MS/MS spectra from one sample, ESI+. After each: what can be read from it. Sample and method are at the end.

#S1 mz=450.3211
strong (>30%): 339.2651 [C24H35O+ (loss of C2H9NO4)] 414.2991 [C26H40NO3+ (loss of 2 H2O)]
medium (5-30%): 76.0387 [C2H6NO2+] 149.1315 [C11H17+] 158.0802 [C7H12NO3+] 189.1629 [C14H21+] 215.1798 [C16H23+] 221.0519 222.0583 238.1433 [C13H20NO3+] 252.1601 [C14H22NO3+ (loss of C12H22O2)] 321.2547 [C24H33+ (loss of C2H11NO5)] 415.2979
weak (<5%): 264.1606 [C15H22NO3+ (loss of C11H22O2)]
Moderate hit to Glycoursodeoxycholic acid, CC(CCC(=O)NCC(=O)O)C1CCC2C3C(O)CC4CC(O)CCC4(C)C3CCC12C; C26H43NO5 as [M+H]+. The formula is firmer than the structure. Could also be glycodeoxycholic acid (CC(CCC(=O)NCC(=O)O)C1CCC2C3CCC4CC(O)CCC4(C)C3CC(O)C12C). (Steroids and steroid derivatives).

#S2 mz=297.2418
strong (>30%): 45.0340 [C2H5O+] 95.0857 [C7H11+] 107.0846 [C8H11+ (loss of C10H22O3)] 121.1012 [C9H13+ (loss of C9H20O3)] 135.1161 [C10H15+ (loss of C8H18O3)]
medium (5-30%): 43.0545 [C3H7+] 57.0698 [C4H9+] 69.0701 [C5H9+] 81.0702 [C6H9+] 83.0851 [C6H11+] 93.0693 [C7H9+] 97.0643 [C6H9O+] 153.1269 [C10H17O+ (loss of C8H16O2)] 209.1890 [C14H25O+ (loss of C4H8O2)]
Composition C18H33O3+; not identified further. (p = 0.99).

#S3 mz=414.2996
strong (>30%): 100.1121 [C6H14N+] 414.2997 [C26H40NO3+ (precursor)]
medium (5-30%): 76.0401 [C2H6NO2+] 83.0852 [C6H11+] 95.0858 [C7H11+] 107.0861 [C8H11+] 109.1019 [C8H13+] 119.0857 [C9H11+] 135.1162 [C10H15+] 158.0809 [C7H12NO3+] 201.1631 [C15H21+] 215.1780 [C16H23+ (loss of C10H17NO3)] 321.2557 [C24H33+ (loss of C2H7NO3)] 339.2679 [C24H35O+ (loss of C2H5NO2)]
Composition C26H40NO3+; not identified further. Likely class: Steroids and steroid derivatives. Possibly formed in the source. (p = 0.97).

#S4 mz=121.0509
strong (>30%): 94.0401 [C4H4N3+ (loss of HCN)] 121.0507 [C5H5N4+ (precursor)]
medium (5-30%): 52.0184 [C3H2N+ (loss of C2H3N3)] 65.0385 67.0295 [C3H3N2+ (loss of C2H2N2)]
weak (<5%): 43.0300 60.9867 62.9829 67.0543 77.0380 79.0533 91.0530 93.0706 105.0697
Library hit: Purine; C5H4N4; [M+H]+; c1ncc2nc[nH]c2n1. Belongs to Imidazopyrimidines.

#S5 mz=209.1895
strong (>30%): 43.0184 [C2H3O+ (loss of C12H22)] 43.0547 [C3H7+ (loss of C11H18O)] 55.0548 [C4H7+ (loss of C10H18O)] 57.0704 [C4H9+ (loss of C10H16O)] 59.0496 [C3H7O+ (loss of C11H18)] 69.0703 [C5H9+ (loss of C9H16O)] 83.0853 [C6H11+ (loss of C8H14O)] 95.0853 [C7H11+ (loss of C7H14O)] 107.0853 [C8H11+ (loss of C6H14O)] 111.0801 [C7H11O+ (loss of C7H14)] 125.0957 [C8H13O+ (loss of C6H12)] 135.1165 [C10H15+ (loss of C4H10O)] 153.1264 [C10H17O+ (loss of C4H8)] 209.1888 [C14H25O+ (precursor)]
Composition C14H25O+; not identified further. (p = 1.00) Co-elutes with S2, which gives this ion as a fragment: possibly formed in the source.

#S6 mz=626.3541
strong (>30%): 414.2992 [C26H40NO3+]
medium (5-30%): 339.2659 [C24H35O+] 415.2999 432.3088 [C26H42NO4+ (loss of C6H10O7)]
weak (<5%): 76.0394 167.1171 175.1477 189.1660 201.1635 215.1787 321.2527 332.2210 433.3157 450.3208
Likely formula C32H51NO11 ([M+H]+, ion C32H52NO11+). Likely class: Steroids and steroid derivatives. (p = 0.95).
Candidates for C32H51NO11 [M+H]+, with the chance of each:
- CC(CCC(=O)NCC(=O)O)C1CCC2C3CCC4CC(OC5OC(C(=O)O)C(O)C(O)C5O)CCC4(C)C3CC(O)C12C (in silico) (0.17)
- Glycochenodeoxycholic acid 3-glucuronide, CC(CCC(=O)NCC(=O)O)C1CCC2C3C(O)CC4CC(OC5OC(C(=O)O)C(O)C(O)C5O)CCC4(C)C3CCC12C (0.15)
- none of these (0.68)

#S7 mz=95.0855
strong (>30%): 41.0388 [C3H5+ (loss of C4H6)] 55.0547 [C4H7+ (loss of C3H4)] 67.0543 [C5H7+ (loss of C2H4)]
medium (5-30%): 44.9923 46.9879 53.0388 [C4H5+ (loss of C3H6)] 77.0375 79.0541 [C6H7+ (loss of CH4)] 80.0607 93.0695 95.0849 [C7H11+ (precursor)]
weak (<5%): 43.0543 45.9796 62.9828
Composition C7H11+; not identified further. (p = 1.00).

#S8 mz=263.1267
strong (>30%): 55.0546 [C4H7+] 83.0856 [C6H11+ (loss of C9H8O4)] 135.0436 [C8H7O2+ (loss of C7H12O2)]
medium (5-30%): 57.0703 [C4H9+] 59.0491 [C3H7O+] 79.0545 [C6H7+ (loss of C9H12O4)] 107.0476 [C7H7O+ (loss of C8H12O3)] 129.0911 [C7H13O2+ (loss of C8H6O2)]
weak (<5%): 73.0646 [C4H9O+ (loss of C11H10O3)] 91.0547 95.0851 121.1001 136.0479 153.0528
Composition C15H19O4+; not identified further. (p = 1.00).
Candidates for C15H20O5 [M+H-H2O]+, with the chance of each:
- 3-(4-carboxy-4-methylpentoxy)-4-methylbenzoic acid, Cc1ccc(C(=O)O)cc1OCCCC(C)(C)C(=O)O (0.43)
- none of these (0.57)

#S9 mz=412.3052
strong (>30%): 85.0288 [C4H5O2+] 412.3035 [C23H42NO5+ (precursor)]
medium (5-30%): 60.0819 [C3H10N+] 86.0320 121.0993 145.0477 161.1319 [C12H17+] 191.1770
weak (<5%): 81.0695 [C6H9+] 107.0837 109.0998 [C8H13+] 125.0959 [C8H13O+] 144.1024 [C7H14NO2+] 213.1619 [C16H21+ (loss of C7H21NO5)]
Level 3: CAR 16:2;O | C23H41NO5 | [M+H]+. Only the carbons, unsaturation and extra oxygens of the chain are known.

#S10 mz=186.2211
strong (>30%): 57.0703 [C4H9+ (loss of C8H19N)] 130.1587 [C8H20N+ (loss of C4H8)] 186.2203 [C12H28N+ (precursor)]
medium (5-30%): 41.0391 [C3H5+ (loss of C9H23N)] 72.0806 [C4H10N+ (loss of C8H18)] 74.0964 [C4H12N+ (loss of C8H16)]
weak (<5%): 43.0542 44.0496 84.9543 96.0549 96.9381 113.9400 143.0070 158.1101
Composition C12H28N+; not identified further. Likely class: Organonitrogen compounds. (p = 1.00).

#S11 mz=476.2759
strong (>30%): 44.0502 [C2H6N+] 335.2562 [C21H35O3+ (loss of C2H8NO4P)]
medium (5-30%): 62.0607 [C2H8NO+] 67.0551 [C5H7+] 85.0285 [C4H5O2+] 119.0865 [C9H11+] 142.0215 181.0811 283.1106 304.2603 317.2434 415.2199 417.1961 476.2794 [C23H43NO7P+ (precursor)]
[M+H]+ of LPE 18:3, C23H42NO7P (rule-based lipid annotation).

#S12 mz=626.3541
strong (>30%): 432.3091 [C26H42NO4+ (loss of C6H10O7)]
medium (5-30%): 76.0396 [C2H6NO2+] 339.2663 [C24H35O+] 414.2983 [C26H40NO3+] 433.3112 450.3217 [C26H44NO5+ (loss of C6H8O6)]
weak (<5%): 199.1459 229.1579 321.2549 357.2785 402.2950 415.3016
Likely formula C32H51NO11 ([M+H]+, ion C32H52NO11+). Likely class: Steroids and steroid derivatives. (p = 0.96).
Candidates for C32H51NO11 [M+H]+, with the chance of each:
- Glycochenodeoxycholic acid 3-glucuronide, CC(CCC(=O)NCC(=O)O)C1CCC2C3C(O)CC4CC(OC5OC(C(=O)O)C(O)C(O)C5O)CCC4(C)C3CCC12C (0.24)
- CC(CCC(=O)NCC(=O)O)C1CCC2C3CCC4CC(OC5OC(C(=O)O)C(O)C(O)C5O)CCC4(C)C3CC(O)C12C (in silico) (0.04)
- none of these (0.72)

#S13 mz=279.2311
strong (>30%): 67.0550 [C5H7+] 81.0700 [C6H9+ (loss of C12H22O2)] 95.0849 [C7H11+ (loss of C11H20O2)]
medium (5-30%): 43.0550 [C3H7+] 57.0709 [C4H9+] 69.0695 [C5H9+] 83.0849 [C6H11+ (loss of C12H20O2)] 85.1011 [C6H13+ (loss of C12H18O2)] 91.0541 [C7H7+ (loss of C11H24O2)] 93.0683 109.1015 [C8H13+ (loss of C10H18O2)] 123.1156 [C9H15+ (loss of C9H16O2)] 135.1158 [C10H15+ (loss of C8H16O2)] 149.1322 [C11H17+ (loss of C7H14O2)]
Composition C18H31O2+; not identified further. Likely class: Fatty Acyls. (p = 1.00).

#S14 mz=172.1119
strong (>30%): 143.0725 [C10H9N+•] 144.0800 [C10H10N+ (loss of C2H4)] 172.1105 [C12H14N+ (precursor)]
medium (5-30%): 41.0407 91.0541 [C7H7+ (loss of C5H7N)] 98.9616 115.0532 [C9H7+ (loss of C3H7N)] 116.0623 117.0578 117.0702 [C9H9+ (loss of C3H5N)] 157.0884 [C11H11N+•]
weak (<5%): 127.0525 128.0611 130.0657 [C9H8N+ (loss of C3H6)]
Likely formula C12H13N ([M+H]+, ion C12H14N+). (p = 0.93).
Candidates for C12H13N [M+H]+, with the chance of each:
- CCc1c[nH]cc1-c1ccccc1 (in silico) (0.15)
- N-ethylnaphthalen-1-amine, CCNc1cccc2ccccc12 (0.14)
- N-ethylnaphthalen-2-amine, CCNc1ccc2ccccc2c1 (0.09)
- none of these (0.62)

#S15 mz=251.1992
strong (>30%): 55.0548 [C4H7+ (loss of C12H20O2)] 67.0541 [C5H7+ (loss of C11H20O2)] 81.0698 [C6H9+ (loss of C10H18O2)] 93.0701 [C7H9+ (loss of C9H18O2)] 95.0849 [C7H11+ (loss of C9H16O2)] 107.0858 [C8H11+ (loss of C8H16O2)] 109.1006 [C8H13+ (loss of C8H14O2)] 135.1150
medium (5-30%): 41.0392 [C3H5+] 57.0710 [C4H9+ (loss of C12H18O2)] 98.9826 121.1001 [C9H13+ (loss of C7H14O2)] 123.1165 [C9H15+ (loss of C7H12O2)] 147.1163 [C11H15+ (loss of C5H12O2)]
Composition C16H27O2+; not identified further. Likely class: Fatty Acyls. (p = 1.00).

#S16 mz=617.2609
strong (>30%): 299.1372 [C17H19N2O3+] 617.2585 [C33H37N4O8+ (precursor)]
medium (5-30%): 255.1127 [C15H15N2O2+] 283.1053 300.1349 301.1161 [C16H17N2O4+] 313.1482 [C13H21N4O5+] 325.1512 [C14H21N4O5+] 427.1529 [C27H23O5+ (loss of C6H14N4O3)]
weak (<5%): 285.1178 [C11H17N4O5+] 303.1341 315.1676 317.1475 [C17H21N2O4+] 599.2470
Likely formula C33H36N4O8 ([M+H]+, ion C33H37N4O8+). Likely class: Tetrapyrroles and derivatives. (p = 0.92).
Candidates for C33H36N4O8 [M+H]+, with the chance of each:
- C=CC1=C(C)C(=Cc2[nH]c(Cc3[nH]c(C=C4NC(=O)C(C)C4=CC(=O)O)c(C)c3CCC(=O)O)c(CCC(=O)O)c2C)NC1=O (in silico) (0.06)
- CC(=O)c1c(O)[nH]c(C=C2N=C(CC3=NC(=Cc4[nH]c(O)c(C(C)=O)c4C)C(C)=C3CCC(=O)O)C(CCC(=O)O)=C2C)c1C (0.05)
- C=CC1=C(C)C(=O)NC1=Cc1[nH]c(Cc2[nH]c(C=C3NC(=O)C(CC(=O)O)=C3C)c(C)c2CCC(=O)O)c(CCC(=O)O)c1C (in silico) (0.03)
- none of these (0.86)

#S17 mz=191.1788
strong (>30%): 55.0546 [C4H7+ (loss of C10H16)] 69.0708 [C5H9+ (loss of C9H14)] 91.0541 [C7H7+ (loss of C7H16)] 93.0703 [C7H9+ (loss of C7H14)] 105.0690 [C8H9+ (loss of C6H14)] 107.0859 [C8H11+ (loss of C6H12)] 119.0856 [C9H11+ (loss of C5H12)] 121.1010 [C9H13+ (loss of C5H10)] 135.1157 [C10H15+ (loss of C4H8)]
medium (5-30%): 41.0391 [C3H5+ (loss of C11H18)] 77.0388 [C6H5+ (loss of C8H18)] 81.0699 [C6H9+ (loss of C8H14)] 83.0850 [C6H11+ (loss of C8H12)] 149.1320 [C11H17+ (loss of C3H6)]
Composition C14H23+; not identified further. (p = 1.00).

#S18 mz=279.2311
strong (>30%): 55.0558 67.0533 [C5H7+] 69.0703 [C5H9+] 71.0860 [C5H11+] 81.0699 [C6H9+ (loss of C12H22O2)] 93.0704 [C7H9+ (loss of C11H22O2)] 95.0856 [C7H11+ (loss of C11H20O2)]
medium (5-30%): 43.0544 [C3H7+] 57.0705 [C4H9+] 71.0490 [C4H7O+] 109.1007 [C8H13+ (loss of C10H18O2)] 121.1006 [C9H13+ (loss of C9H18O2)] 123.1160 [C9H15+ (loss of C9H16O2)] 187.1477
Composition C18H31O2+; not identified further. (p = 1.00).

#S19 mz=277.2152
strong (>30%): 43.0552 [C3H7+] 67.0550 [C5H7+] 81.0698 [C6H9+ (loss of C12H20O2)] 93.0701 [C7H9+ (loss of C11H20O2)] 107.0859 [C8H11+ (loss of C10H18O2)] 121.1005 [C9H13+ (loss of C9H16O2)] 135.1156 [C10H15+ (loss of C8H14O2)]
medium (5-30%): 81.0339 [C5H5O+ (loss of C13H24O)] 91.0527 105.0698 [C8H9+ (loss of C10H20O2)] 119.0854 [C9H11+ (loss of C9H18O2)] 131.0858 [C10H11+ (loss of C8H18O2)] 149.1339 277.2140 [C18H29O2+ (precursor)]
Composition C18H29O2+; not identified further. Likely class: Fatty Acyls. (p = 1.00).

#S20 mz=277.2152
strong (>30%): 69.0694 [C5H9+] 79.0541 [C6H7+ (loss of C12H22O2)] 81.0695 [C6H9+ (loss of C12H20O2)] 83.0869 93.0702 [C7H9+ (loss of C11H20O2)] 95.0859 [C7H11+ (loss of C11H18O2)] 97.0638 [C6H9O+ (loss of C12H20O)] 107.0857 [C8H11+ (loss of C10H18O2)] 119.0849 [C9H11+ (loss of C9H18O2)] 149.0940 151.1095 161.1320 [C12H17+ (loss of C6H12O2)] 163.1079
medium (5-30%): 109.1012 [C8H13+ (loss of C10H16O2)]
Composition C18H29O2+; not identified further. (p = 1.00).

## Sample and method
Organism: Homo sapiens
Mass spectrometer: 6545 Q-TOF LC/MS
Dataset: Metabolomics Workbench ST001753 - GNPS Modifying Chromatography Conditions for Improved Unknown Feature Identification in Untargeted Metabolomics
Tags: GNPS
